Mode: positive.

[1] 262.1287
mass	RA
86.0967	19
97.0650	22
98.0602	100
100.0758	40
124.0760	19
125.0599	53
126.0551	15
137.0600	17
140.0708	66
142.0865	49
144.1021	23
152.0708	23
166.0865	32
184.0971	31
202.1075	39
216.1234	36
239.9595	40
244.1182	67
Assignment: Likely formula C11H19NO6 ([M+H]+, ion C11H20NO6+). (p = 0.90). RT = 0.5 min.
Assigned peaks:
86.0967: C5H12N+
97.0650: C6H9O+
98.0602: C5H8NO+
100.0758: C5H10NO+
124.0760: C7H10NO+
125.0599: C7H9O2+
126.0551: C6H8NO2+
137.0600: C8H9O2+
140.0708: C7H10NO2+
142.0865: C7H12NO2+
144.1021: C7H14NO2+
152.0708: C8H10NO2+
166.0865: C9H12NO2+
184.0971: C9H14NO3+
202.1075: C9H16NO4+
216.1234: C10H18NO4+
244.1182: C11H18NO5+

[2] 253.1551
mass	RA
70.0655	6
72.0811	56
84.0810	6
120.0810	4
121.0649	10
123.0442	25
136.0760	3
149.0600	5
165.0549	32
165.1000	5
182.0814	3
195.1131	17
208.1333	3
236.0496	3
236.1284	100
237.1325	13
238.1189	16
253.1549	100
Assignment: Composition C13H21N2O3+; not identified further. Class: Phenols. (p = 1.00). RT = 0.5 min.
Assigned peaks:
70.0655: C4H8N+
72.0811: C4H10N+
84.0810: C5H10N+
121.0649: C8H9O+
123.0442: C7H7O2+
149.0600: C9H9O2+
165.0549: C9H9O3+
195.1131: C10H15N2O2+
236.1284: C13H18NO3+
253.1549: C13H21N2O3+ (precursor)

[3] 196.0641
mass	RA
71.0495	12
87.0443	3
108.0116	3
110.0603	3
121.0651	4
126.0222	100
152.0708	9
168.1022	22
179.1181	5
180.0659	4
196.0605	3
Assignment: Likely formula C6H13NO4S ([M+H]+, ion C6H14NO4S+). (p = 0.93). RT = 0.4 min.
Chance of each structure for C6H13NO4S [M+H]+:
2-(butanoylamino)ethanesulfonic acid, CCCC(=O)NCCS(=O)(=O)O (in silico) (0.21)
something else (0.79)
Assigned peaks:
71.0495: C4H7O+
126.0222: C2H8NO3S+

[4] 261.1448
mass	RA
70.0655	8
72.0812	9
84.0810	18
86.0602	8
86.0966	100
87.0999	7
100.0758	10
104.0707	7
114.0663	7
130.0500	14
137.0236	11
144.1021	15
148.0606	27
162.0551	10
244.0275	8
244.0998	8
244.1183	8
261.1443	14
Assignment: Likely formula C11H20N2O5 ([M+H]+, ion C11H21N2O5+). Class: Carboxylic acids and derivatives. (p = 0.91). RT = 0.4 min.
Chance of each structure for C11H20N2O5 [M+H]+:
Leu-Glu, CC(C)CC(N)C(=O)NC(CCC(=O)O)C(=O)O (0.11)
Isoleucylglutamate, CCC(C)C(N)C(=O)NC(CCC(=O)O)C(=O)O (0.05)
something else (0.84)
Assigned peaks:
70.0655: C4H8N+
72.0812: C4H10N+
84.0810: C5H10N+
86.0602: C4H8NO+
86.0966: C5H12N+
100.0758: C5H10NO+
104.0707: C4H10NO2+
130.0500: C5H8NO3+
137.0236: C7H5O3+
144.1021: C7H14NO2+
148.0606: C5H10NO4+
162.0551: C9H8NO2+
244.1183: C11H18NO5+
261.1443: C11H21N2O5+ (precursor)

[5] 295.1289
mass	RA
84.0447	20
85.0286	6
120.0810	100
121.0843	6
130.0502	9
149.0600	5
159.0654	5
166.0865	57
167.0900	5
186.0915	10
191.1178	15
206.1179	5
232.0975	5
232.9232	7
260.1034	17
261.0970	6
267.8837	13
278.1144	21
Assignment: C14H18N2O5, [M+H]+: Glutamylphenylalanine or an isomer (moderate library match). NC(CCC(=O)NC(Cc1ccccc1)C(=O)O)C(=O)O. RT = 1.6 min.
Assigned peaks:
84.0447: C4H6NO+
120.0810: C8H10N+
130.0502: C5H8NO3+
149.0600: C9H9O2+
166.0865: C9H12NO2+
186.0915: C12H12NO+
232.0975: C13H14NO3+

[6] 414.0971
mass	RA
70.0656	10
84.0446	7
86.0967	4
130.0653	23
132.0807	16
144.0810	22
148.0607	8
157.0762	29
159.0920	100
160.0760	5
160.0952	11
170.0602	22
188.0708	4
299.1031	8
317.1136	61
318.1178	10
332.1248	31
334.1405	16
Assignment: Likely formula C16H19N3O8S ([M+H]+, ion C16H20N3O8S+). (p = 0.96). RT = 1.0 min.
Chance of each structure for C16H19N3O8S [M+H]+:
O=C(O)CCC(NC(=O)C(Cc1c[nH]c2ccccc12)NS(=O)(=O)O)C(=O)O (in silico) (0.07)
NC(Cc1c[nH]c2ccccc12)C(=O)NC(CCC(=O)OS(=O)(=O)O)C(=O)O (in silico) (0.04)
NC(Cc1cn(S(=O)(=O)O)c2ccccc12)C(=O)NC(CCC(=O)O)C(=O)O (in silico) (0.03)
something else (0.86)
Assigned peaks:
70.0656: C4H8N+
84.0446: C4H6NO+
130.0653: C9H8N+
132.0807: C9H10N+
144.0810: C10H10N+
148.0607: C5H10NO4+
157.0762: C10H9N2+
159.0920: C10H11N2+
160.0760: C10H10NO+
188.0708: C11H10NO2+
317.1136: C16H17N2O5+
332.1248: C16H18N3O5+
334.1405: C16H20N3O5+

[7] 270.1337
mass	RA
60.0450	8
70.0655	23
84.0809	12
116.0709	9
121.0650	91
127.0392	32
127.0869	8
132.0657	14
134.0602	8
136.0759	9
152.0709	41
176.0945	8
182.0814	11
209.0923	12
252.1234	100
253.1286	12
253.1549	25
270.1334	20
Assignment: Formula C13H19NO5 ([M+H]+), rings plus double bonds: 5. No structure assigned. RT = 0.4 min.
Assigned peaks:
60.0450: C2H6NO+
70.0655: C4H8N+
84.0809: C5H10N+
116.0709: C5H10NO2+
121.0650: C8H9O+
127.0392: C6H7O3+
132.0657: C5H10NO3+
134.0602: C8H8NO+
136.0759: C8H10NO+
152.0709: C8H10NO2+
182.0814: C9H12NO3+
252.1234: C13H18NO4+
270.1334: C13H20NO5+ (precursor)

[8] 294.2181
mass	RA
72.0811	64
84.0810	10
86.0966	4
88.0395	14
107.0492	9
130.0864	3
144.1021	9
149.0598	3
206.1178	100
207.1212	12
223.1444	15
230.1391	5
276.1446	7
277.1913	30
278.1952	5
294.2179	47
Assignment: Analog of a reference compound (NCCCCNCCCNC(=O)C=Cc1ccccc1); mass difference +18.0106, +H2O. 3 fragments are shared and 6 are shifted. That gives C16H28N3O2+. The scaffold is a hypothesis. RT = 0.4 min.
Assigned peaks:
72.0811: C4H10N+
149.0598: C9H9O2+
206.1178: C12H16NO2+
223.1444: C12H19N2O2+
277.1913: C16H25N2O2+
294.2179: C16H28N3O2+ (precursor)

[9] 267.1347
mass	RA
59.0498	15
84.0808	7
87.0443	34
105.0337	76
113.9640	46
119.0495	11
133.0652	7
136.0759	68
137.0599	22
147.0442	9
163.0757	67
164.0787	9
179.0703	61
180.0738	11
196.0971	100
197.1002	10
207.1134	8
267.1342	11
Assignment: Likely formula C13H18N2O4 ([M+H]+, ion C13H19N2O4+). Class: Carboxylic acids and derivatives. (p = 0.94). RT = 1.4 min.
Chance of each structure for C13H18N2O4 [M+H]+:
COC(=O)C(Cc1ccc(O)cc1)NC(=O)C(C)N (0.46)
something else (0.54)
Assigned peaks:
59.0498: C3H7O+
84.0808: C5H10N+
87.0443: C4H7O2+
105.0337: C7H5O+
119.0495: C8H7O+
133.0652: C9H9O+
136.0759: C8H10NO+
137.0599: C8H9O2+
147.0442: C9H7O2+
163.0757: C10H11O2+
179.0703: C10H11O3+
196.0971: C10H14NO3+
207.1134: C11H15N2O2+
267.1342: C13H19N2O4+ (precursor)

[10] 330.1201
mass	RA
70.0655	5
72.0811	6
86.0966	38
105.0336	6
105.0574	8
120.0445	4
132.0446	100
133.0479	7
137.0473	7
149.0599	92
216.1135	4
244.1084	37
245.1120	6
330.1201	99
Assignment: Best ion formula, uncertain: C15H16N5O4+. (p = 0.70). RT = 2.1 min.
Assigned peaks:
70.0655: C4H8N+
72.0811: C4H10N+
105.0336: C7H5O+
120.0445: C7H6NO+
132.0446: C8H6NO+
149.0599: C9H9O2+
244.1084: C13H14N3O2+
330.1201: C15H16N5O4+ (precursor)

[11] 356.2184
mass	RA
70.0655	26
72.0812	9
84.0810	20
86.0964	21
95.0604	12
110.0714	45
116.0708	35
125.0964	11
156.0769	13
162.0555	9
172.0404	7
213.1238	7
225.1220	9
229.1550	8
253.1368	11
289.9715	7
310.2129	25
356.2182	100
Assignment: Best ion formula, uncertain: C17H30N3O5+. (p = 0.80). RT = 2.0 min.
Assigned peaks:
70.0655: C4H8N+
72.0812: C4H10N+
84.0810: C5H10N+
86.0964: C5H12N+
95.0604: C5H7N2+
110.0714: C5H8N3+
116.0708: C5H10NO2+
125.0964: C8H13O+
156.0769: C6H10N3O2+
162.0555: C9H8NO2+
172.0404: C10H6NO2+
213.1238: C10H17N2O3+
229.1550: C11H21N2O3+
310.2129: C16H28N3O3+
356.2182: C17H30N3O5+ (precursor)

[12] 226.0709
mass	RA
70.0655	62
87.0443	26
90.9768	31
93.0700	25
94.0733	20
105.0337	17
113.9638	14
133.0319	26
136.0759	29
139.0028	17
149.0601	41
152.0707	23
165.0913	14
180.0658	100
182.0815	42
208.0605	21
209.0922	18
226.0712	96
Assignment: Best ion formula, uncertain: C10H12NO5+. (p = 0.80). RT = 0.8 min.
Assigned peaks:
70.0655: C4H8N+
87.0443: C4H7O2+
93.0700: C7H9+
105.0337: C7H5O+
136.0759: C8H10NO+
149.0601: C9H9O2+
152.0707: C8H10NO2+
180.0658: C9H10NO3+
182.0815: C9H12NO3+
208.0605: C10H10NO4+
226.0712: C10H12NO5+ (precursor)

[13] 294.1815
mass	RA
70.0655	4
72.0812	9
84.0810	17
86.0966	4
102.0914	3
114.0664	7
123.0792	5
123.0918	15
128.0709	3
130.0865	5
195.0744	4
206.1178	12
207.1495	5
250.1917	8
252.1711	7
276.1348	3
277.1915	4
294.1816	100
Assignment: Composition C15H24N3O3+; not identified further. This ion alone may not settle the call. (p = 0.94). RT = 0.5 min.
Assigned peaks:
70.0655: C4H8N+
72.0812: C4H10N+
84.0810: C5H10N+
86.0966: C5H12N+
102.0914: C5H12NO+
114.0664: C4H8N3O+
123.0792: C6H9N3+•
123.0918: C7H11N2+
128.0709: C6H10NO2+
130.0865: C6H12NO2+
206.1178: C12H16NO2+
207.1495: C12H19N2O+
250.1917: C14H24N3O+
252.1711: C13H22N3O2+
294.1816: C15H24N3O3+ (precursor)

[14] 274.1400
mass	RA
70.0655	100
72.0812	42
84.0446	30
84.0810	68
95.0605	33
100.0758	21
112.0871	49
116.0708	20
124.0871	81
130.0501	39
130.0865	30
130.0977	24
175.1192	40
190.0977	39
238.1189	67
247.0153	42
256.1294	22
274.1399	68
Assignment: Likely formula C11H19N3O5 ([M+H]+, ion C11H20N3O5+). (p = 0.81). RT = 0.2 min.
Assigned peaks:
70.0655: C4H8N+
72.0812: C4H10N+
84.0446: C4H6NO+
84.0810: C5H10N+
95.0605: C5H7N2+
100.0758: C5H10NO+
112.0871: C5H10N3+
116.0708: C5H10NO2+
124.0871: C6H10N3+
130.0501: C5H8NO3+
130.0865: C6H12NO2+
130.0977: C5H12N3O+
190.0977: C10H12N3O+
238.1189: C11H16N3O3+
256.1294: C11H18N3O4+
274.1399: C11H20N3O5+ (precursor)

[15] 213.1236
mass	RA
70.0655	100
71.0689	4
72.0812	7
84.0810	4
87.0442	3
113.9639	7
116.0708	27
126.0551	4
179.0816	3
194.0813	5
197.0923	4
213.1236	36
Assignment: Composition C10H17N2O3+; not identified further. Class: Carboxylic acids and derivatives. (p = 1.00). RT = 0.3 min.
Assigned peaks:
70.0655: C4H8N+
72.0812: C4H10N+
84.0810: C5H10N+
116.0708: C5H10NO2+
126.0551: C6H8NO2+
213.1236: C10H17N2O3+ (precursor)

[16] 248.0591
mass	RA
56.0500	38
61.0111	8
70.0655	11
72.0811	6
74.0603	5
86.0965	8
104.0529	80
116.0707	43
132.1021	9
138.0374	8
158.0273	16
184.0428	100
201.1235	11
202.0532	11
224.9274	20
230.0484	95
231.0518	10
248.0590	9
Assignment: Composition C9H14NO5S+; not identified further. (p = 0.99). RT = 0.6 min.
Assigned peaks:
56.0500: C3H6N+
61.0111: C2H5S+
70.0655: C4H8N+
72.0811: C4H10N+
74.0603: C3H8NO+
86.0965: C5H12N+
104.0529: C4H10NS+
116.0707: C5H10NO2+
132.1021: C6H14NO2+
138.0374: C7H8NS+
158.0273: C6H8NO2S+
184.0428: C8H10NO2S+
202.0532: C8H12NO3S+
230.0484: C9H12NO4S+
248.0590: C9H14NO5S+ (precursor)

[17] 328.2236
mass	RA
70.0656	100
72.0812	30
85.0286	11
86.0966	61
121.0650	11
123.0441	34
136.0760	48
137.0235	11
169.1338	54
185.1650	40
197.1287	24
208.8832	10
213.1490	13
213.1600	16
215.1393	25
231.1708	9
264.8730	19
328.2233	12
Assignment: Likely formula C16H29N3O4 ([M+H]+, ion C16H30N3O4+). (p = 0.94). RT = 2.2 min.
Assigned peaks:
70.0656: C4H8N+
72.0812: C4H10N+
85.0286: C4H5O2+
86.0966: C5H12N+
121.0650: C8H9O+
123.0441: C7H7O2+
136.0760: C8H10NO+
137.0235: C7H5O3+
169.1338: C9H17N2O+
185.1650: C10H21N2O+
197.1287: C10H17N2O2+
213.1490: C12H21O3+
213.1600: C11H21N2O2+
215.1393: C10H19N2O3+
231.1708: C11H23N2O3+
328.2233: C16H30N3O4+ (precursor)

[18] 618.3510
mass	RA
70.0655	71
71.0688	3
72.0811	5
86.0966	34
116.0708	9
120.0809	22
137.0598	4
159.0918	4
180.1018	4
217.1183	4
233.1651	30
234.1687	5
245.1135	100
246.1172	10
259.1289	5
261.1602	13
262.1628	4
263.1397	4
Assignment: Composition C31H48N5O8+; not identified further. Class: Polypeptides. (p = 1.00). RT = 2.9 min.
Assigned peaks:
70.0655: C4H8N+
72.0811: C4H10N+
86.0966: C5H12N+
116.0708: C5H10NO2+
120.0809: C8H10N+
217.1183: C9H17N2O4+
233.1651: C14H21N2O+
245.1135: C10H17N2O5+
259.1289: C11H19N2O5+
261.1602: C15H21N2O2+

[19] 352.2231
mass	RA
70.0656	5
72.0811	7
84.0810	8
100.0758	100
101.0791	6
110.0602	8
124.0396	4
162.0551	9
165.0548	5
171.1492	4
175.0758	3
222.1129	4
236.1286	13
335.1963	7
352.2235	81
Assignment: Likely formula C18H29N3O4 ([M+H]+, ion C18H30N3O4+). (p = 0.91). RT = 0.7 min.
Chance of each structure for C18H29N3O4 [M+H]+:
CC(=O)NCCCNCCCCNC(=O)CCc1ccc(O)c(O)c1 (in silico) (0.19)
something else (0.81)
Assigned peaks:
70.0656: C4H8N+
72.0811: C4H10N+
84.0810: C5H10N+
100.0758: C5H10NO+
110.0602: C6H8NO+
124.0396: C6H6NO2+
162.0551: C9H8NO2+
165.0548: C9H9O3+
171.1492: C9H19N2O+
236.1286: C13H18NO3+
335.1963: C18H27N2O4+
352.2235: C18H30N3O4+ (precursor)

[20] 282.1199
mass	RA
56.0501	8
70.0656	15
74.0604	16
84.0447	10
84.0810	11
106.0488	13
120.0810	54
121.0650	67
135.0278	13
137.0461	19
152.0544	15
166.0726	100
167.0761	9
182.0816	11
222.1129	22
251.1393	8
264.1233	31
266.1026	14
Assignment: Likely formula C11H15N5O4 ([M+H]+, ion C11H16N5O4+). Class: Purine nucleosides. (p = 0.94). RT = 0.5 min.
Assigned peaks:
56.0501: C3H6N+
70.0656: C4H8N+
74.0604: C3H8NO+
84.0447: C4H6NO+
84.0810: C5H10N+
120.0810: C8H10N+
121.0650: C8H9O+
137.0461: C5H5N4O+
166.0726: C6H8N5O+
182.0816: C9H12NO3+

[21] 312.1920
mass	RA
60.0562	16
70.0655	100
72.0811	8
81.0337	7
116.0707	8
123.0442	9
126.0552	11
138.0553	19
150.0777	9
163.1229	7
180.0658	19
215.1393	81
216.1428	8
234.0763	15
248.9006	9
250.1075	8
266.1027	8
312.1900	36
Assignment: Likely formula C15H25N3O4 ([M+H]+, ion C15H26N3O4+). (p = 0.98). RT = 0.6 min.
Chance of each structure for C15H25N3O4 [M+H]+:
Pro-Pro-Val, CC(C)C(NC(=O)C1CCCN1C(=O)C1CCCN1)C(=O)O (0.30)
CCCC(NC(=O)C1CCCN1C(=O)C1CCCN1)C(=O)O (in silico) (0.04)
something else (0.66)
Assigned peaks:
70.0655: C4H8N+
72.0811: C4H10N+
81.0337: C5H5O+
116.0707: C5H10NO2+
123.0442: C7H7O2+
126.0552: C6H8NO2+
138.0553: C7H8NO2+
163.1229: C10H15N2+
180.0658: C9H10NO3+
215.1393: C10H19N2O3+
312.1900: C15H26N3O4+ (precursor)

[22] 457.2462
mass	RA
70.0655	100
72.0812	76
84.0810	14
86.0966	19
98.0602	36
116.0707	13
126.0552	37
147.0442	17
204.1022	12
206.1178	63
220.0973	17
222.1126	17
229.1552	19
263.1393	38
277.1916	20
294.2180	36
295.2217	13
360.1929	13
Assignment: Likely formula C24H32N4O5 ([M+H]+, ion C24H33N4O5+). Class: Polypeptides. (p = 0.92). RT = 2.5 min.
Chance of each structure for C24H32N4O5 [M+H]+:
O=C(O)C(Cc1ccccc1)NC(=O)C1CCCN1C(=O)C1CCCN1C(=O)C1CCCN1 (in silico) (0.22)
something else (0.78)
Assigned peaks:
70.0655: C4H8N+
72.0812: C4H10N+
84.0810: C5H10N+
86.0966: C5H12N+
98.0602: C5H8NO+
116.0707: C5H10NO2+
126.0552: C6H8NO2+
147.0442: C9H7O2+
204.1022: C12H14NO2+
206.1178: C12H16NO2+
220.0973: C12H14NO3+
222.1126: C12H16NO3+
229.1552: C11H21N2O3+
263.1393: C14H19N2O3+
277.1916: C16H25N2O2+
294.2180: C16H28N3O2+
360.1929: C19H26N3O4+

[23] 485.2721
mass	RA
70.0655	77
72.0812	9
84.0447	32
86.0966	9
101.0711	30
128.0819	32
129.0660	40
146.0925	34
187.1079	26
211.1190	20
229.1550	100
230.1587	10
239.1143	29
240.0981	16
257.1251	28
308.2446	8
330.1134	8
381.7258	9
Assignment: Likely formula C21H36N6O7 ([M+H]+, ion C21H37N6O7+). Class: Polypeptides. (p = 0.94). RT = 1.1 min.
Chance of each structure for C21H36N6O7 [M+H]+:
CCC(C)C(NC(=O)C1CCCN1C(=O)C(CCC(N)=O)NC(=O)C(N)CCC(N)=O)C(=O)O (in silico) (0.11)
CC(C)CC(NC(=O)C1CCCN1C(=O)C(CCC(N)=O)NC(=O)C(N)CCC(N)=O)C(=O)O (in silico) (0.06)
something else (0.83)
Assigned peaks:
70.0655: C4H8N+
72.0812: C4H10N+
84.0447: C4H6NO+
86.0966: C5H12N+
101.0711: C4H9N2O+
128.0819: C5H10N3O+
129.0660: C5H9N2O2+
146.0925: C5H12N3O2+
187.1079: C8H15N2O3+
211.1190: C9H15N4O2+
229.1550: C11H21N2O3+
239.1143: C10H15N4O3+
240.0981: C10H14N3O4+
257.1251: C10H17N4O4+
308.2446: C16H30N5O+

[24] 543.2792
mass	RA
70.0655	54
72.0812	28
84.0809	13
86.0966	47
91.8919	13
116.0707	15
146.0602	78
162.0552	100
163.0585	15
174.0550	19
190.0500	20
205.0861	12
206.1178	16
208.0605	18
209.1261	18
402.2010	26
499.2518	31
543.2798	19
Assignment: Likely formula C26H40N4O7 ([M+Na]+, ion C26H40N4NaO7+). This ion alone may not settle the call. (p = 0.92). RT = 2.7 min.
Assigned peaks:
70.0655: C4H8N+
72.0812: C4H10N+
84.0809: C5H10N+
86.0966: C5H12N+
116.0707: C5H10NO2+
146.0602: C9H8NO+
162.0552: C9H8NO2+
174.0550: C10H8NO2+
190.0500: C10H8NO3+
205.0861: C12H13O3+
206.1178: C12H16NO2+
208.0605: C10H10NO4+
209.1261: C9H18N2NaO2+
402.2010: C19H29N3NaO5+
499.2518: C24H36N4NaO6+
543.2798: C26H40N4NaO7+ (precursor)

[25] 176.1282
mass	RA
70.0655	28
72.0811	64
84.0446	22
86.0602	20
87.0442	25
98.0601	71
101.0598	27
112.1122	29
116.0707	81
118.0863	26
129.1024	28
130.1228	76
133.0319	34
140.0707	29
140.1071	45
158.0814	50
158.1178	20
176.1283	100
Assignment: Likely formula C8H17NO3 ([M+H]+, ion C8H18NO3+). Class: Carboxylic acids and derivatives. (p = 1.00). RT = 0.3 min.
Chance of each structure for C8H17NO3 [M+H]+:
2-(1-hydroxypropan-2-ylamino)-3-methylbutanoic acid, CC(CO)NC(C(=O)O)C(C)C (0.15)
2-(2-hydroxypropylamino)pentanoic acid, CCCC(NCC(C)O)C(=O)O (0.03)
something else (0.82)
Assigned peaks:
70.0655: C4H8N+
72.0811: C4H10N+
84.0446: C4H6NO+
86.0602: C4H8NO+
87.0442: C4H7O2+
98.0601: C5H8NO+
101.0598: C5H9O2+
112.1122: C7H14N+
116.0707: C5H10NO2+
118.0863: C5H12NO2+
130.1228: C7H16NO+
140.1071: C8H14NO+
158.1178: C8H16NO2+
176.1283: C8H18NO3+ (precursor)

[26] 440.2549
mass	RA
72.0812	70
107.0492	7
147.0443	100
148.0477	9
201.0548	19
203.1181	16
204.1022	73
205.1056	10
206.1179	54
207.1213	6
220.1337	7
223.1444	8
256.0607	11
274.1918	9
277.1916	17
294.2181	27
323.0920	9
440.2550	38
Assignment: Likely formula C25H33N3O4 ([M+H]+, ion C25H34N3O4+). (p = 0.96). RT = 2.6 min.
Chance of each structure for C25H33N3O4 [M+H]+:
O=C(C=Cc1ccc(O)cc1)NCCCNCCCCNC(=O)CCc1ccc(O)cc1 (in silico) (0.09)
NCCCCN(CCCNC(=O)C=Cc1ccc(O)cc1)C(=O)CCc1ccc(O)cc1 (in silico) (0.03)
something else (0.88)
Assigned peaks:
72.0812: C4H10N+
107.0492: C7H7O+
147.0443: C9H7O2+
201.0548: C12H9O3+
203.1181: C12H15N2O+
204.1022: C12H14NO2+
206.1179: C12H16NO2+
220.1337: C13H18NO2+
223.1444: C12H19N2O2+
256.0607: C14H10NO4+
274.1918: C16H24N3O+
277.1916: C16H25N2O2+
294.2181: C16H28N3O2+
440.2550: C25H34N3O4+ (precursor)

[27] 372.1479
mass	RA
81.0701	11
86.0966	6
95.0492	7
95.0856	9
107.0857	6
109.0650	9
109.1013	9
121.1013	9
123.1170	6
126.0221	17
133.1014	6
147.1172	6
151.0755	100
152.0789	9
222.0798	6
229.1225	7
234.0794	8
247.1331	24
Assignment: Likely formula C17H25NO6S ([M+H]+, ion C17H26NO6S+). (p = 0.95). RT = 2.9 min.
Chance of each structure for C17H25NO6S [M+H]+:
Cc1c(O)cc2c(c1C)OC(C)(CCC(=O)NCCS(=O)(=O)O)CC2 (in silico) (0.18)
something else (0.82)
Assigned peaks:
81.0701: C6H9+
86.0966: C5H12N+
95.0492: C6H7O+
95.0856: C7H11+
107.0857: C8H11+
109.0650: C7H9O+
109.1013: C8H13+
121.1013: C9H13+
123.1170: C9H15+
126.0221: C2H8NO3S+
133.1014: C10H13+
147.1172: C11H15+
151.0755: C9H11O2+
222.0798: C8H16NO4S+
229.1225: C15H17O2+
234.0794: C9H16NO4S+
247.1331: C15H19O3+

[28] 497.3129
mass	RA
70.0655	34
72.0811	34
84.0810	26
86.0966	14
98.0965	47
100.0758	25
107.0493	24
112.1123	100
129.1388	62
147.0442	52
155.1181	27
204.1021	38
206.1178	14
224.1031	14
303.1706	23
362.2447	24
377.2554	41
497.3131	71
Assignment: Likely formula C28H40N4O4 ([M+H]+, ion C28H41N4O4+). (p = 0.91). RT = 2.1 min.
Chance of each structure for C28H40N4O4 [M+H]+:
O=C1CC(c2ccc(O)cc2)NCCCNCCCCN(C(=O)CCc2ccc(O)cc2)CCCN1 (in silico) (0.20)
something else (0.80)
Assigned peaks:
70.0655: C4H8N+
72.0811: C4H10N+
84.0810: C5H10N+
86.0966: C5H12N+
98.0965: C6H12N+
100.0758: C5H10NO+
107.0493: C7H7O+
112.1123: C7H14N+
129.1388: C7H17N2+
147.0442: C9H7O2+
155.1181: C8H15N2O+
204.1021: C12H14NO2+
206.1178: C12H16NO2+
224.1031: C10H14N3O3+
303.1706: C17H23N2O3+
362.2447: C20H32N3O3+
377.2554: C20H33N4O3+
497.3131: C28H41N4O4+ (precursor)

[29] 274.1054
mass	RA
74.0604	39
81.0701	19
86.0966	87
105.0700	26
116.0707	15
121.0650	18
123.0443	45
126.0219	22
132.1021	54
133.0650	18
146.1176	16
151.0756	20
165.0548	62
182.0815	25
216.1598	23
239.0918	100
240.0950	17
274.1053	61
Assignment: Likely formula C13H17NO4 ([M+Na]+, ion C13H17NNaO4+). Class: Carboxylic acids and derivatives. This ion alone may not settle the call. (p = 0.91). RT = 2.1 min.
Assigned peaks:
74.0604: C3H8NO+
81.0701: C6H9+
86.0966: C5H12N+
105.0700: C8H9+
116.0707: C5H10NO2+
121.0650: C8H9O+
123.0443: C7H7O2+
132.1021: C6H14NO2+
133.0650: C9H9O+
151.0756: C9H11O2+
165.0548: C9H9O3+
182.0815: C9H12NO3+
274.1053: C13H17NNaO4+ (precursor)

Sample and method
Source: Mus musculus
Acquired on: Q Exactive
Study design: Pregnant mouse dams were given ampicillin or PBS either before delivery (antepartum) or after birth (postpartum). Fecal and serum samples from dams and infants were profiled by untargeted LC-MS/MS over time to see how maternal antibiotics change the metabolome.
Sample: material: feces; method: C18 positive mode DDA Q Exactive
Project: Maternal Infant Mouse Antibiotics
